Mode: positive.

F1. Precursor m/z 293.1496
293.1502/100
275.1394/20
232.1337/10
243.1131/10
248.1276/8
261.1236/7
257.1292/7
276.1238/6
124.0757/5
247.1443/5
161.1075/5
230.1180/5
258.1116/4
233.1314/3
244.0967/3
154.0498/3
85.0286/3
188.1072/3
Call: The ion is C15H21N2O4+. Estimated probability 1.00. Observed at 3.3 min.
Peak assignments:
- m/z 85.0286 C4H5O2+
- m/z 124.0757 C7H10NO+ loss of C8H11NO3
- m/z 154.0498 C7H8NO3+ loss of C8H13NO
- m/z 161.1075 C10H13N2+ loss of C5H8O4
- m/z 188.1072 C12H14NO+ loss of C3H7NO3
- m/z 230.1180 C14H16NO2+ loss of CH5NO2
- m/z 232.1337 C14H18NO2+ loss of CH3NO2
- m/z 243.1131 C14H15N2O2+ loss of CH6O2
- m/z 244.0967 C14H14NO3+ loss of CH7NO
- m/z 247.1443 C14H19N2O2+ loss of CH2O2
- m/z 248.1276 C14H18NO3+ loss of CH3NO
- m/z 257.1292 C15H17N2O2+ loss of 2 H2O
- m/z 258.1116 C15H16NO3+ loss of H2O + NH3
- m/z 261.1236 C14H17N2O3+ loss of CH4O
- m/z 275.1394 C15H19N2O3+ loss of H2O
- m/z 276.1238 C15H18NO4+ loss of NH3
- m/z 293.1502 C15H21N2O4+ (precursor)
Structure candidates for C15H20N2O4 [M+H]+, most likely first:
- 8% Bripiodionen, CC(C)C1OC(=C2C(=O)C(CC(N)=O)N=C2O)C=CC1C
- 4% Epiderstatin, CC1CC(C)C(O)=NC1=CC(=O)CC1CC(=O)N=C(O)C1
- 88% none of these

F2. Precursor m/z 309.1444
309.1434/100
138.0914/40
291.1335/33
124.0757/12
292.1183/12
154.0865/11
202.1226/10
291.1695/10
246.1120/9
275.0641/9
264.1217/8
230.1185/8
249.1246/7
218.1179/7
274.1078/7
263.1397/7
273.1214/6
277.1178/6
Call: The ion is C15H21N2O5+. Estimated probability 0.99. Observed at 3.4 min.
Peak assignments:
- m/z 124.0757 C7H10NO+ loss of C8H11NO4
- m/z 138.0914 C8H12NO+ loss of C7H9NO4
- m/z 154.0865 C8H12NO2+ loss of C7H9NO3
- m/z 202.1226 C13H16NO+ loss of C2H5NO4
- m/z 218.1179 C13H16NO2+ loss of C2H5NO3
- m/z 230.1185 C14H16NO2+ loss of CH5NO3
- m/z 246.1120 C14H16NO3+ loss of CH5NO2
- m/z 249.1246 C13H17N2O3+ loss of C2H4O2
- m/z 263.1397 C14H19N2O3+ loss of CH2O2
- m/z 264.1217 C14H18NO4+ loss of CH3NO
- m/z 274.1078 C15H16NO4+ loss of H2O + NH3
- m/z 277.1178 C14H17N2O4+ loss of CH4O
- m/z 291.1335 C15H19N2O4+ loss of H2O
- m/z 292.1183 C15H18NO5+ loss of NH3
- m/z 309.1434 C15H21N2O5+ (precursor)

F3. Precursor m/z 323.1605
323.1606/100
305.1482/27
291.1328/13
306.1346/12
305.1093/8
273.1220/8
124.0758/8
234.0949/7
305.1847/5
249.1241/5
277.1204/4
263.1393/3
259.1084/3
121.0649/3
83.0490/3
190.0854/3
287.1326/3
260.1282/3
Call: Ion formula probably C16H23N2O5+. Estimated probability 0.75. Observed at 3.4 min.
Peak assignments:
- m/z 83.0490 C5H7O+
- m/z 121.0649 C8H9O+
- m/z 124.0758 C7H10NO+ loss of C9H13NO4
- m/z 190.0854 C11H12NO2+ loss of C5H11NO3
- m/z 249.1241 C13H17N2O3+ loss of C3H6O2
- m/z 259.1084 C14H15N2O3+ loss of C2H8O2
- m/z 260.1282 C15H18NO3+ loss of CH5NO2
- m/z 263.1393 C14H19N2O3+ loss of C2H4O2
- m/z 273.1220 C15H17N2O3+ loss of CH6O2
- m/z 291.1328 C15H19N2O4+ loss of CH4O
- m/z 305.1482 C16H21N2O4+ loss of H2O
- m/z 306.1346 C16H20NO5+ loss of NH3
- m/z 323.1606 C16H23N2O5+ (precursor)

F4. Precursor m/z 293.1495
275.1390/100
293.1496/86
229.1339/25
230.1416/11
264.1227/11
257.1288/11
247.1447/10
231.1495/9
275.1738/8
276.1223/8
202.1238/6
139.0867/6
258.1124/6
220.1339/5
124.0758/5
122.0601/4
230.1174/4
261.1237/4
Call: The ion is C15H21N2O4+. Estimated probability 1.00. Observed at 3.4 min.
Peak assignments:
- m/z 122.0601 C7H8NO+ loss of C8H13NO3
- m/z 124.0758 C7H10NO+ loss of C8H11NO3
- m/z 139.0867 C7H11N2O+ loss of C8H10O3
- m/z 220.1339 C13H18NO2+ loss of C2H3NO2
- m/z 229.1339 C14H17N2O+ loss of CH2O2 + H2O
- m/z 230.1416 C14H18N2O+•
- m/z 231.1495 C14H19N2O+ loss of CH2O3
- m/z 247.1447 C14H19N2O2+ loss of CH2O2
- m/z 257.1288 C15H17N2O2+ loss of 2 H2O
- m/z 258.1124 C15H16NO3+ loss of H2O + NH3
- m/z 264.1227 C14H18NO4+ loss of CH3N
- m/z 275.1390 C15H19N2O3+ loss of H2O
- m/z 276.1223 C15H18NO4+ loss of NH3
- m/z 293.1496 C15H21N2O4+ (precursor)

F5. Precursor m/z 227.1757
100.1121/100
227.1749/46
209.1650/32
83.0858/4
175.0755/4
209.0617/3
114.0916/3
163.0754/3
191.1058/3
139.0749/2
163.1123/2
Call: The ion is C12H23N2O2+. Estimated probability 1.00. Observed at 3.3 min.
Peak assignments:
- m/z 83.0858 C6H11+ loss of C6H12N2O2
- m/z 100.1121 C6H14N+ loss of C6H9NO2
- m/z 209.1650 C12H21N2O+ loss of H2O
- m/z 227.1749 C12H23N2O2+ (precursor)

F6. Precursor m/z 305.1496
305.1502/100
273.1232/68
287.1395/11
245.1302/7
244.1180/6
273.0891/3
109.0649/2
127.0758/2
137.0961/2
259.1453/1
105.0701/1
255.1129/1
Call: The ion is C16H21N2O4+. Estimated probability 1.00. Observed at 3.4 min.
Peak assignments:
- m/z 273.1232 C15H17N2O3+ loss of CH4O
- m/z 287.1395 C16H19N2O3+ loss of H2O
- m/z 305.1502 C16H21N2O4+ (precursor)

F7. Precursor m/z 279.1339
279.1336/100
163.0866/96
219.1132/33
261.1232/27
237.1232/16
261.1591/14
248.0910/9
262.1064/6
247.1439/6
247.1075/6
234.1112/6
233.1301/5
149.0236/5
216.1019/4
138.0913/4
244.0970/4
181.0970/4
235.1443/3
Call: Ion formula probably C14H19N2O4+. Estimated probability 0.89. Observed at 3.4 min.
Peak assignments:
- m/z 138.0913 C8H12NO+ loss of C6H7NO3
- m/z 149.0236 C8H5O3+ loss of C6H14N2O
- m/z 163.0866 C9H11N2O+ loss of C5H8O3
- m/z 181.0970 C9H13N2O2+ loss of C5H6O2
- m/z 216.1019 C13H14NO2+ loss of CH5NO2
- m/z 219.1132 C12H15N2O2+ loss of C2H4O2
- m/z 237.1232 C12H17N2O3+ loss of C2H2O
- m/z 244.0970 C14H14NO3+ loss of H2O + NH3
- m/z 247.1075 C13H15N2O3+ loss of CH4O
- m/z 248.0910 C13H14NO4+ loss of CH5N
- m/z 261.1232 C14H17N2O3+ loss of H2O
- m/z 262.1064 C14H16NO4+ loss of NH3
- m/z 279.1336 C14H19N2O4+ (precursor)

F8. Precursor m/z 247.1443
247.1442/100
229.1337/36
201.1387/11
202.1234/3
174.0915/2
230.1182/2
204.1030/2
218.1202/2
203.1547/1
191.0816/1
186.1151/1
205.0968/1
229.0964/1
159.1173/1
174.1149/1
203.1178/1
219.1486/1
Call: The ion is C14H19N2O2+. Estimated probability 0.99. Observed at 3.3 min.
Peak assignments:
- m/z 174.0915 C11H12NO+ loss of C3H7NO
- m/z 201.1387 C13H17N2+ loss of CH2O2
- m/z 202.1234 C13H16NO+ loss of CH3NO
- m/z 203.1547 C13H19N2+ loss of CO2
- m/z 229.1337 C14H17N2O+ loss of H2O
- m/z 230.1182 C14H16NO2+ loss of NH3
- m/z 247.1442 C14H19N2O2+ (precursor)

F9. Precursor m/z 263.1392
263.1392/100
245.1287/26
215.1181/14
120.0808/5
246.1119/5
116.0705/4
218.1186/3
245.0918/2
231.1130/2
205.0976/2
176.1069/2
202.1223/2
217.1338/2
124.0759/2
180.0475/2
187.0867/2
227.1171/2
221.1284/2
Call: The ion is C14H19N2O3+. Estimated probability 0.99. Observed at 3.4 min.
Peak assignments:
- m/z 116.0705 C5H10NO2+ loss of C9H9NO
- m/z 120.0808 C8H10N+ loss of C6H9NO3
- m/z 124.0759 C7H10NO+ loss of C7H9NO2
- m/z 176.1069 C11H14NO+ loss of C3H5NO2
- m/z 187.0867 C11H11N2O+ loss of C3H8O2
- m/z 202.1223 C13H16NO+ loss of CH3NO2
- m/z 205.0976 C11H13N2O2+ loss of C3H6O
- m/z 215.1181 C13H15N2O+ loss of CH4O2
- m/z 217.1338 C13H17N2O+ loss of CH2O2
- m/z 218.1186 C13H16NO2+ loss of CH3NO
- m/z 221.1284 C12H17N2O2+ loss of C2H2O
- m/z 227.1171 C14H15N2O+ loss of 2 H2O
- m/z 231.1130 C13H15N2O2+ loss of CH4O
- m/z 245.1287 C14H17N2O2+ loss of H2O
- m/z 246.1119 C14H16NO3+ loss of NH3
- m/z 263.1392 C14H19N2O3+ (precursor)

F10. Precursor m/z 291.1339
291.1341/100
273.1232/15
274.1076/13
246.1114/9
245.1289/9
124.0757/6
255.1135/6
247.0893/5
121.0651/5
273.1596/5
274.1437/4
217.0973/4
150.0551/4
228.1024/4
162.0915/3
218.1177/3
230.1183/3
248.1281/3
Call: The ion is C15H19N2O4+. Estimated probability 0.99. Observed at 3.3 min.
Peak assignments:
- m/z 121.0651 C8H9O+ loss of C7H10N2O3
- m/z 124.0757 C7H10NO+ loss of C8H9NO3
- m/z 150.0551 C8H8NO2+ loss of C7H11NO2
- m/z 162.0915 C10H12NO+ loss of C5H7NO3
- m/z 217.0973 C12H13N2O2+ loss of C3H6O2
- m/z 218.1177 C13H16NO2+ loss of C2H3NO2
- m/z 228.1024 C14H14NO2+ loss of CH5NO2
- m/z 230.1183 C14H16NO2+ loss of CH3NO2
- m/z 245.1289 C14H17N2O2+ loss of CH2O2
- m/z 246.1114 C14H16NO3+ loss of CH3NO
- m/z 248.1281 C14H18NO3+ loss of HNCO
- m/z 255.1135 C15H15N2O2+ loss of 2 H2O
- m/z 273.1232 C15H17N2O3+ loss of H2O
- m/z 274.1076 C15H16NO4+ loss of NH3
- m/z 291.1341 C15H19N2O4+ (precursor)

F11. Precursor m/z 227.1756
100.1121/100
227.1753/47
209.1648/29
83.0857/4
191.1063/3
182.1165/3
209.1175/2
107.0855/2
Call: The ion is C12H23N2O2+. Estimated probability 1.00. Observed at 3.4 min.
Peak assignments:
- m/z 83.0857 C6H11+ loss of C6H12N2O2
- m/z 100.1121 C6H14N+ loss of C6H9NO2
- m/z 209.1648 C12H21N2O+ loss of H2O
- m/z 227.1753 C12H23N2O2+ (precursor)

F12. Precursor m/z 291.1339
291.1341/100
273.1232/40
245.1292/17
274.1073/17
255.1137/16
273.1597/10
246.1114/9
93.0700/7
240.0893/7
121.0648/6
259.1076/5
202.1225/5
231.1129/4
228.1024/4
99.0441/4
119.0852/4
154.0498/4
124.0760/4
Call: The ion is C15H19N2O4+. Estimated probability 1.00. Observed at 3.4 min.
Peak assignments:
- m/z 93.0700 C7H9+ loss of C8H10N2O4
- m/z 99.0441 C5H7O2+ loss of C10H12N2O2
- m/z 119.0852 C9H11+ loss of C6H8N2O4
- m/z 121.0648 C8H9O+ loss of C7H10N2O3
- m/z 124.0760 C7H10NO+ loss of C8H9NO3
- m/z 154.0498 C7H8NO3+ loss of C8H11NO
- m/z 202.1225 C13H16NO+ loss of C2H3NO3
- m/z 228.1024 C14H14NO2+ loss of CH5NO2
- m/z 231.1129 C13H15N2O2+ loss of C2H4O2
- m/z 240.0893 C14H12N2O2+•
- m/z 245.1292 C14H17N2O2+ loss of CH2O2
- m/z 246.1114 C14H16NO3+ loss of CH3NO
- m/z 255.1137 C15H15N2O2+ loss of 2 H2O
- m/z 259.1076 C14H15N2O3+ loss of CH4O
- m/z 273.1232 C15H17N2O3+ loss of H2O
- m/z 274.1073 C15H16NO4+ loss of NH3
- m/z 291.1341 C15H19N2O4+ (precursor)

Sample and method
Source given for the study: environmental samples
MS platform: Q Exactive
Preparation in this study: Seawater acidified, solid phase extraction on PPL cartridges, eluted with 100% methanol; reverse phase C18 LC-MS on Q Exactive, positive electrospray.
Extract: solid phase extraction (PPL), methanol
Material: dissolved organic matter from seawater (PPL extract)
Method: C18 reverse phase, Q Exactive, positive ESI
Data set: Lab ETNP 2017 and 2018
